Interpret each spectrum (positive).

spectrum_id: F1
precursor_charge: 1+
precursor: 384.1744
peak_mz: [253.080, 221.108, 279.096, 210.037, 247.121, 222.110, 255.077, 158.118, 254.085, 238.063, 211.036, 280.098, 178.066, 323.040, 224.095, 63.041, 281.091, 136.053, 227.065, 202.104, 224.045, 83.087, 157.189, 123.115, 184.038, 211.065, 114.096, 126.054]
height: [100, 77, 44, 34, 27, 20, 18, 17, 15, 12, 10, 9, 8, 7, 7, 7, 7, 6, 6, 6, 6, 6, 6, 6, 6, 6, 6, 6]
ann: ["C15H13N2S+", null, "C17H15N2S+", "C13H8NS+", "C17H15N2+", null, null, "C8H16NO2+", null, "C10H12N3O2S+", null, null, null, null, null, null, null, "C3H10N3OS+", "C13H11N2S+", null, null, "C6H11+", null, "C9H15+", "C11H6NO2+", null, null, "C6H8NO2+"]
Assignment: [M+H]+ of C21H25N3O2S: Quetiapine, OCCOCCN1CCN(C2=Nc3ccccc3Sc3ccccc32)CC1, or an isomer much like it. Class: Benzothiazepines. Observed at 3.4 min.
Structure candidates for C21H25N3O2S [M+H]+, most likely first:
- Quetiapine, OCCOCCN1CCN(C2=Nc3ccccc3Sc3ccccc32)CC1, p=32%
- COCC(CO)N1CCN(C2=Nc3ccccc3Sc3ccccc32)CC1, p=4%
- not listed, p=64%

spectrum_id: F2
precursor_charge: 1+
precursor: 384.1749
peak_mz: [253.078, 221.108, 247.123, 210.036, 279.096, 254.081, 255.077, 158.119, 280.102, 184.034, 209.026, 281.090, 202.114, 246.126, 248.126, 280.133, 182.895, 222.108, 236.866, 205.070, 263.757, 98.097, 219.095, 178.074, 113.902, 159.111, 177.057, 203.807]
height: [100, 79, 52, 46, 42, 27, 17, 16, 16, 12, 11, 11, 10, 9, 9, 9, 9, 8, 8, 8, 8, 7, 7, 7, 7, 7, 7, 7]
ann: ["C15H13N2S+", null, null, "C13H8NS+", "C17H15N2S+", null, null, "C8H16NO2+", null, null, null, null, null, null, null, null, null, null, null, null, null, "C6H12N+", "C12H15N2S+", null, null, "C7H15N2O2+", null, null]
Assignment: [M+H]+ of C21H25N3O2S: Quetiapine, OCCOCCN1CCN(C2=Nc3ccccc3Sc3ccccc32)CC1, or an isomer much like it. Class: Benzothiazepines. Observed at 3.5 min.
Structure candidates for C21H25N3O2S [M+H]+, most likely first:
- Quetiapine, OCCOCCN1CCN(C2=Nc3ccccc3Sc3ccccc32)CC1, p=32%
- COCC(CO)N1CCN(C2=Nc3ccccc3Sc3ccccc32)CC1, p=6%
- not listed, p=62%

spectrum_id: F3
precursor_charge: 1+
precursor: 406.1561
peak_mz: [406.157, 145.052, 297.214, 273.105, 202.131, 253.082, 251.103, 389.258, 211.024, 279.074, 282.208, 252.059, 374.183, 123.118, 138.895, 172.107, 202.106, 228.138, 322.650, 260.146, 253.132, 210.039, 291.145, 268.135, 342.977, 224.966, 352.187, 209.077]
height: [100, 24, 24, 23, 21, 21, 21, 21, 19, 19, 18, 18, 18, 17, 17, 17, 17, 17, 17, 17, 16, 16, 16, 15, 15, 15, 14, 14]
ann: ["C21H25N3NaO2S+ precursor", null, null, null, null, null, null, null, null, null, null, "C14H10N3S+", "C21H25N3NaO2+ (loss of S)", "C9H15+", null, null, null, null, null, null, null, null, null, null, null, null, null, null]
Assignment: [M+Na]+ of C21H25N3O2S: Quetiapine, OCCOCCN1CCN(C2=Nc3ccccc3Sc3ccccc32)CC1, or an isomer much like it. Class: Benzothiazepines. This ion alone may not settle the call. Observed at 3.5 min.

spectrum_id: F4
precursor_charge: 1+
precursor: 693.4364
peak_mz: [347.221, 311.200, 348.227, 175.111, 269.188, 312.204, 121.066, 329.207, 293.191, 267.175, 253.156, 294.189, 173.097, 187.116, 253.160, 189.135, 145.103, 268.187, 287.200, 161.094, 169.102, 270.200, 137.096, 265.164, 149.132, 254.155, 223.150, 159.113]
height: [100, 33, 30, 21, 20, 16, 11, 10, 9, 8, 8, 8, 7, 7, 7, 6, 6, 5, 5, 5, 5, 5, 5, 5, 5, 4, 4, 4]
ann: ["C21H31O4+", "C21H27O2+", null, "C12H15O+", "C19H25O+", null, "C8H9O+", "C21H29O3+", "C21H25O+", "C19H23O+", "C18H21O+", null, "C12H13O+", null, "C18H21O+", null, "C11H13+", null, "C19H27O2+", "C11H13O+", "C13H13+", null, "C9H13O+", "C12H25O6+", "C11H17+", null, "C17H19+", null]
Assignment: Composition C42H61O8+; not identified further. Class: Steroids and steroid derivatives. Observed at 4.3 min.

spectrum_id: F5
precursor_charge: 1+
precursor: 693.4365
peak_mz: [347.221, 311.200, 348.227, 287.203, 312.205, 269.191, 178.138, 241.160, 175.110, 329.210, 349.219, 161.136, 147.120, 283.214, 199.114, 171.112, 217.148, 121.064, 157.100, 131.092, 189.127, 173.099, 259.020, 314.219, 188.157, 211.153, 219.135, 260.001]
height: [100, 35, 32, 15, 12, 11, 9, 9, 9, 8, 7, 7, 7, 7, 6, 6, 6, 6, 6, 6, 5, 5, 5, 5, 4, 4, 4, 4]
ann: ["C21H31O4+", "C21H27O2+", null, "C19H27O2+", null, "C19H25O+", null, "C17H21O+", "C12H15O+", "C21H29O3+", null, null, null, null, null, null, null, "C8H9O+", "C12H13+", null, "C13H17O+", null, "C13H7O6+", null, null, null, "C14H19O2+", null]
Assignment: Composition C42H61O8+; not identified further. Observed at 4.3 min.

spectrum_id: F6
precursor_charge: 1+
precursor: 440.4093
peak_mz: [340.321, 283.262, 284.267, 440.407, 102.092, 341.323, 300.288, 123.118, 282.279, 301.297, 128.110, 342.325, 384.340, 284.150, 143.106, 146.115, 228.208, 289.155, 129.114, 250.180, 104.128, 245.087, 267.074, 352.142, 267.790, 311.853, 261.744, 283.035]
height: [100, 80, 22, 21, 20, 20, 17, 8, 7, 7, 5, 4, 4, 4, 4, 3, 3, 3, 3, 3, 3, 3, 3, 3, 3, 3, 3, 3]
ann: ["C21H42NO2+", "C18H35O2+", null, "C27H54NO3+ precursor", "C5H12NO+", null, "C18H38NO2+", "C9H15+", "C18H36NO+", null, null, null, null, null, null, null, null, null, null, null, null, null, null, null, null, null, null, null]
Assignment: Ion C27H54NO3+, likely [M+H]+ of C27H53NO3; structure open. Observed at 6.0 min.
Structure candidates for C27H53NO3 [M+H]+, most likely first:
- CCCCCCCCCCCCCCCC(=O)OCCN1C(C)(C)CC(O)CC1(C)C (in silico), p=21%
- not listed, p=79%

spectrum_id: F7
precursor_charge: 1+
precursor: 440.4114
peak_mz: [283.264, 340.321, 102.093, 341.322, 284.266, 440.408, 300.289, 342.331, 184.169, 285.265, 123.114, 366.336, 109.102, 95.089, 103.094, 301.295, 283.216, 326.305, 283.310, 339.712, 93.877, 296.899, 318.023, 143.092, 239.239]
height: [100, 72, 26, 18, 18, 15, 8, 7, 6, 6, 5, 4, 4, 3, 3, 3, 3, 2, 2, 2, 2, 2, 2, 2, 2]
ann: ["C18H35O2+", "C21H42NO2+", "C5H12NO+", null, null, "C27H54NO3+ precursor", "C18H38NO2+", null, "C11H22NO+", null, null, "C23H44NO2+ (loss of C4H10O)", null, null, null, null, null, null, null, null, null, null, null, null, null]
Assignment: Ion C27H54NO3+, likely [M+H]+ of C27H53NO3; structure open. Class: Fatty Acyls. Observed at 6.0 min.
Structure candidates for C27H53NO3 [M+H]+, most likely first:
- CCCCCCCCCCCCCCCC(=O)OCCN1C(C)(C)CC(O)CC1(C)C (in silico), p=21%
- not listed, p=79%

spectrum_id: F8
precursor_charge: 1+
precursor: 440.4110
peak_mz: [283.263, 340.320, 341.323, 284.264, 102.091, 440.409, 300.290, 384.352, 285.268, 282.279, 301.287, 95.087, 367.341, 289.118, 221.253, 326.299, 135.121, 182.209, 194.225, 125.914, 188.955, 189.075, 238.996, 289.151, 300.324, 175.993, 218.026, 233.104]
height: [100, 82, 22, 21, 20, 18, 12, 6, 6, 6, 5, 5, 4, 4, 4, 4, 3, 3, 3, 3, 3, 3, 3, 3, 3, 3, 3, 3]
ann: ["C18H35O2+", "C21H42NO2+", null, null, "C5H12NO+", "C27H54NO3+ precursor", "C18H38NO2+", null, null, "C18H36NO+", null, "C7H11+", null, null, null, null, null, null, null, null, null, null, null, null, null, null, null, null]
Assignment: Ion C27H54NO3+, likely [M+H]+ of C27H53NO3; structure open. Observed at 6.0 min.
Structure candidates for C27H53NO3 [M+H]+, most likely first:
- CCCCCCCCCCCCCCCC(=O)OCCN1C(C)(C)CC(O)CC1(C)C (in silico), p=21%
- not listed, p=79%

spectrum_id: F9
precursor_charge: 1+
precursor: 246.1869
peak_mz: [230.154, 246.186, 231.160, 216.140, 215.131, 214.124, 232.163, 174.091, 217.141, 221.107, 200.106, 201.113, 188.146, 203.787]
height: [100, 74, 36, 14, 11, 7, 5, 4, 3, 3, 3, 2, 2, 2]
ann: ["C15H20NO+ (loss of CH4)", "C16H24NO+ precursor", null, "C14H18NO+ (loss of C2H6)", null, null, null, null, null, null, null, null, null, null]
Assignment: Ion C16H24NO+, likely [M+H]+ of C16H23NO; structure open. Observed at 6.5 min.
Structure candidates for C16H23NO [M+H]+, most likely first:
- 5,7-ditert-butyl-2-methyl-1,3-benzoxazole, Cc1nc2cc(C(C)(C)C)cc(C(C)(C)C)c2o1, p=33%
- 6,8-ditert-butyl-2H-pyrano[2,3-c]pyridine, CC(C)(C)c1cc2c(c(C(C)(C)C)n1)OCC=C2, p=4%
- not listed, p=63%

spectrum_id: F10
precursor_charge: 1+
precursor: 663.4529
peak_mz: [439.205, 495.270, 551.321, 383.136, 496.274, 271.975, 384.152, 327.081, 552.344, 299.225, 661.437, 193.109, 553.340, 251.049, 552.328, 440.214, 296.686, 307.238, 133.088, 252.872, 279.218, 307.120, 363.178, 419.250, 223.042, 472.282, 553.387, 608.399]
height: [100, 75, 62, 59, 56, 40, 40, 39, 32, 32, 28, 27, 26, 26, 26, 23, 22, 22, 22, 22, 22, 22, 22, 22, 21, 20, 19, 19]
ann: ["C26H32O4P+", "C30H40O4P+", "C34H48O4P+", "C22H24O4P+", null, null, null, null, null, null, null, null, "C34H50O4P+", null, null, null, null, null, null, null, null, null, null, null, null, null, null, null]
Assignment: Composition C42H64O4P+; not identified further. Observed at 6.9 min.
Structure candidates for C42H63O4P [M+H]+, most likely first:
- Tris(2,4-di-tert-butylphenyl)phosphate, CC(C)(C)c1ccc(OP(=O)(Oc2ccc(C(C)(C)C)cc2C(C)(C)C)Oc2ccc(C(C)(C)C)cc2C(C)(C)C)c(C(C)(C)C)c1, p=43%
- tris(2,6-ditert-butylphenyl) phosphate, CC(C)(C)c1cccc(C(C)(C)C)c1OP(=O)(Oc1c(C(C)(C)C)cccc1C(C)(C)C)Oc1c(C(C)(C)C)cccc1C(C)(C)C, p=4%
- tris(2,5-ditert-butylphenyl) phosphate, CC(C)(C)c1ccc(C(C)(C)C)c(OP(=O)(Oc2cc(C(C)(C)C)ccc2C(C)(C)C)Oc2cc(C(C)(C)C)ccc2C(C)(C)C)c1, p=3%
- not listed, p=50%

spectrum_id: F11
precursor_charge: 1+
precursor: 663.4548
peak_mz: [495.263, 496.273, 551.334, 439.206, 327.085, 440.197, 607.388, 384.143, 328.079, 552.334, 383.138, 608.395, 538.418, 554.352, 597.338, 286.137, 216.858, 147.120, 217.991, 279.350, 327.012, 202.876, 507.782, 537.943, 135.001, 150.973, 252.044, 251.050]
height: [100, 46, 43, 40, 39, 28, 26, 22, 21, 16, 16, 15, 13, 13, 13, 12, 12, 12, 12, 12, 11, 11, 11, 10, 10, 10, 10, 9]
ann: ["C30H40O4P+", null, null, "C26H32O4P+", null, null, "C38H56O4P+ (loss of C4H8)", null, null, null, "C22H24O4P+", null, null, null, null, null, null, null, null, null, null, null, null, null, null, null, null, null]
Assignment: Composition C42H64O4P+; not identified further. Observed at 7.0 min.
Structure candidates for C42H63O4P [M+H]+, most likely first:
- Tris(2,4-di-tert-butylphenyl)phosphate, CC(C)(C)c1ccc(OP(=O)(Oc2ccc(C(C)(C)C)cc2C(C)(C)C)Oc2ccc(C(C)(C)C)cc2C(C)(C)C)c(C(C)(C)C)c1, p=21%
- tris(2,6-ditert-butylphenyl) phosphate, CC(C)(C)c1cccc(C(C)(C)C)c1OP(=O)(Oc1c(C(C)(C)C)cccc1C(C)(C)C)Oc1c(C(C)(C)C)cccc1C(C)(C)C, p=5%
- tris(2,5-ditert-butylphenyl) phosphate, CC(C)(C)c1ccc(C(C)(C)C)c(OP(=O)(Oc2cc(C(C)(C)C)ccc2C(C)(C)C)Oc2cc(C(C)(C)C)ccc2C(C)(C)C)c1, p=4%
- not listed, p=70%

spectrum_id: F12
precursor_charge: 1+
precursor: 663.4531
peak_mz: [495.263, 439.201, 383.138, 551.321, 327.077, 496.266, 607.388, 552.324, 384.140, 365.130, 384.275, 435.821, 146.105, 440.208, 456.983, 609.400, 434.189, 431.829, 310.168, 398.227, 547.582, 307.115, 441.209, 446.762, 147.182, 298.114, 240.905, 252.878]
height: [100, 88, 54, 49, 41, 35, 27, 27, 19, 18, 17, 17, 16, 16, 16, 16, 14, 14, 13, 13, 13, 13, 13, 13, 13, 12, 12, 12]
ann: ["C30H40O4P+", "C26H32O4P+", "C22H24O4P+", "C34H48O4P+", null, null, "C38H56O4P+ (loss of C4H8)", null, null, "C22H22O3P+", null, null, null, null, null, "C38H58O4P+ (loss of C4H6)", null, null, null, null, null, null, null, null, null, null, null, null]
Assignment: Composition C42H64O4P+; not identified further. Observed at 7.0 min.
Structure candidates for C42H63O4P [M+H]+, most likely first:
- Tris(2,4-di-tert-butylphenyl)phosphate, CC(C)(C)c1ccc(OP(=O)(Oc2ccc(C(C)(C)C)cc2C(C)(C)C)Oc2ccc(C(C)(C)C)cc2C(C)(C)C)c(C(C)(C)C)c1, p=21%
- not listed, p=79%

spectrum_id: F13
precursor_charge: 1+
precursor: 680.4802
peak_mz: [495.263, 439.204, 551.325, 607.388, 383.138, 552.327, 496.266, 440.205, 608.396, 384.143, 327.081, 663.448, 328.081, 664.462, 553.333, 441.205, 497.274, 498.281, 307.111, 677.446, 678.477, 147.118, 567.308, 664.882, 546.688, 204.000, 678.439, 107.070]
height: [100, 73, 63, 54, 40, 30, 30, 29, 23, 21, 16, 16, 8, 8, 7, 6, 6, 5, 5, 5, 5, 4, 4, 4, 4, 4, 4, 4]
ann: ["C30H40O4P+", "C26H32O4P+", "C34H48O4P+", "C38H56O4P+ (loss of C4H11N)", "C22H24O4P+", null, null, null, null, null, null, "C42H64O4P+ (loss of NH3)", null, null, null, null, null, "C29H41NO4P+", null, null, null, null, null, null, null, null, null, null]
Assignment: Composition C42H67NO4P+; not identified further. Observed at 7.5 min.

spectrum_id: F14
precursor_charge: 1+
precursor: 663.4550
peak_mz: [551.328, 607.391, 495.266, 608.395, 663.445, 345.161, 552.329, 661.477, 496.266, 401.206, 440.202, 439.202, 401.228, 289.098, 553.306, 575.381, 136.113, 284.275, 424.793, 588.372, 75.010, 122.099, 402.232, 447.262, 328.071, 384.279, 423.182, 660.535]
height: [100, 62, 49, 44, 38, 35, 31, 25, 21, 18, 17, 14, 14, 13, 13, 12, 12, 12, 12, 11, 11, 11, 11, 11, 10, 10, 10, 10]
ann: ["C34H48O4P+", "C38H56O4P+ (loss of C4H8)", "C30H40O4P+", null, "C42H64O4P+ precursor", null, null, null, null, null, null, "C26H32O4P+", null, null, null, null, null, null, null, null, null, null, null, "C26H40O4P+", null, null, null, null]
Assignment: Composition C42H64O4P+; not identified further. Observed at 8.9 min.
Structure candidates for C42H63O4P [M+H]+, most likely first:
- Tris(2,4-di-tert-butylphenyl)phosphate, CC(C)(C)c1ccc(OP(=O)(Oc2ccc(C(C)(C)C)cc2C(C)(C)C)Oc2ccc(C(C)(C)C)cc2C(C)(C)C)c(C(C)(C)C)c1, p=43%
- tris(2,6-ditert-butylphenyl) phosphate, CC(C)(C)c1cccc(C(C)(C)C)c1OP(=O)(Oc1c(C(C)(C)C)cccc1C(C)(C)C)Oc1c(C(C)(C)C)cccc1C(C)(C)C, p=9%
- tris(2,5-ditert-butylphenyl) phosphate, CC(C)(C)c1ccc(C(C)(C)C)c(OP(=O)(Oc2cc(C(C)(C)C)ccc2C(C)(C)C)Oc2cc(C(C)(C)C)ccc2C(C)(C)C)c1, p=5%
- CC(C)(C)c1cc(OP(=O)(Oc2ccc(C(C)(C)C)cc2C(C)(C)C)Oc2ccc(C(C)(C)C)cc2C(C)(C)C)cc(C(C)(C)C)c1, p=3%
- not listed, p=40%

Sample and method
Instrument: maXis
Sample: extract: methanol; run type: standard; dose: 10 µM
Project: NIH Pharmacologically Active Library
Accession: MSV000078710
